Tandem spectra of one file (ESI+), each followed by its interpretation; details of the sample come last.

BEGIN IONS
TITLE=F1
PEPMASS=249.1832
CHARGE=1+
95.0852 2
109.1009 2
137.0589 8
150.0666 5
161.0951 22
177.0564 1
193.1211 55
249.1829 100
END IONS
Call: Composition C16H25O2+; not identified further. Elutes at 10.2 min.
Annotated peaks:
  109.1009 C8H13+
  137.0589 C8H9O2+
  161.0951 C11H13O+
  193.1211 C12H17O2+
  249.1829 C16H25O2+ precursor

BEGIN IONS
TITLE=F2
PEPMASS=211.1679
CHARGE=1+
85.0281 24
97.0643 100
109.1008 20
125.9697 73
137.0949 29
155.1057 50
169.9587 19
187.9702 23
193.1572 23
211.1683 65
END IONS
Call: C13H23O2+; most likely C13H22O2 as [M+H]+. No structure assigned. Elutes at 9.7 min.
Annotated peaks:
  85.0281 C4H5O2+
  97.0643 C6H9O+
  109.1008 C8H13+
  137.0949 C9H13O+
  155.1057 C9H15O2+
  193.1572 C13H21O+
  211.1683 C13H23O2+ precursor
Candidates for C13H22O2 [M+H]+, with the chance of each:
  2-heptyl-6-methyl-2,3-dihydropyran-4-one, CCCCCCCC1CC(=O)C=C(C)O1 0.22
  Cepanone, CCCCCCCCC1OC(C)=CC1=O 0.16
  something else 0.62

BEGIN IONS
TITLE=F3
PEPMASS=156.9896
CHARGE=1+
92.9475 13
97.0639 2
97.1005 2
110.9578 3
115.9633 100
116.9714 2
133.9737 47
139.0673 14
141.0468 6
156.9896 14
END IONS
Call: Not annotated. Elutes at 9.9 min.

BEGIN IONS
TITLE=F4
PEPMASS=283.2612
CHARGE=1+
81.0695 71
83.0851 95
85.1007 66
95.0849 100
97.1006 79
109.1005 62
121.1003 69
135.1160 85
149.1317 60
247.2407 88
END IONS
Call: Composition C18H35O2+; not identified further. Elutes at 10.5 min.
Annotated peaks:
  81.0695 C6H9+
  83.0851 C6H11+
  85.1007 C6H13+
  95.0849 C7H11+
  97.1006 C7H13+
  109.1005 C8H13+
  121.1003 C9H13+
  135.1160 C10H15+
  149.1317 C11H17+
  247.2407 C18H31+

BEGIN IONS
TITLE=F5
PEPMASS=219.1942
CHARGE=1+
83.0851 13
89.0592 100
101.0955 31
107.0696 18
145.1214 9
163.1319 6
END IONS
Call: Composition C12H27O3+; not identified further. Likely class: Organooxygen compounds. Elutes at 9.7 min.
Annotated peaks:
  83.0851 C6H11+
  101.0955 C6H13O+
  107.0696 C4H11O3+
  145.1214 C8H17O2+
  163.1319 C8H19O3+

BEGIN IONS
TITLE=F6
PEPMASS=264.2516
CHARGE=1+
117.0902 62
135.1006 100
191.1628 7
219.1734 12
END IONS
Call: C14H34NO3+; most likely C14H30O3 as [M+NH4]+. No structure assigned. Elutes at 10.2 min.
Annotated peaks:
  117.0902 C6H13O2+
  135.1006 C6H15O3+
  191.1628 C10H23O3+
Candidates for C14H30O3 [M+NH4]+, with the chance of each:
  CC(C)(C)OCCCOCCCOC(C)(C)C 0.12
  something else 0.88

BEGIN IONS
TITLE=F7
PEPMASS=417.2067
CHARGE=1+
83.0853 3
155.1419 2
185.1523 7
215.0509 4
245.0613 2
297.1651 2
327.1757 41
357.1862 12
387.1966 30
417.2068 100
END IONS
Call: The ion is best explained as C24H33O4S+. Elutes at 10.3 min.
Annotated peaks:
  83.0853 C6H11+
  155.1419 C10H19O+
  185.1523 C11H21O2+
  215.0509 C13H11OS+
  245.0613 C14H13O2S+
  297.1651 C20H25S+
  327.1757 C21H27OS+
  357.1862 C22H29O2S+
  387.1966 C23H31O3S+
  417.2068 C24H33O4S+ precursor

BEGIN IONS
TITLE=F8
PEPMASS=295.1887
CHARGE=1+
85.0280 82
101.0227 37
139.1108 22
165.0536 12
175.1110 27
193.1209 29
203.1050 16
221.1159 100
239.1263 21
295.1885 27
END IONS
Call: C17H27O4+; most likely C17H26O4 as [M+H]+. No structure assigned. Elutes at 9.5 min.
Annotated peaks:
  85.0280 C4H5O2+
  101.0227 C4H5O3+
  139.1108 C9H15O+
  165.0536 C9H9O3+
  175.1110 C12H15O+
  193.1209 C12H17O2+
  221.1159 C13H17O3+
  239.1263 C13H19O4+
  295.1885 C17H27O4+ precursor

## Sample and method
Instrument: Q Exactive
Run type: blank
Study: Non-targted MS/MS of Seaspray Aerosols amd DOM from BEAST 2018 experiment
Keywords: DOM, Seaspray, Aerosol
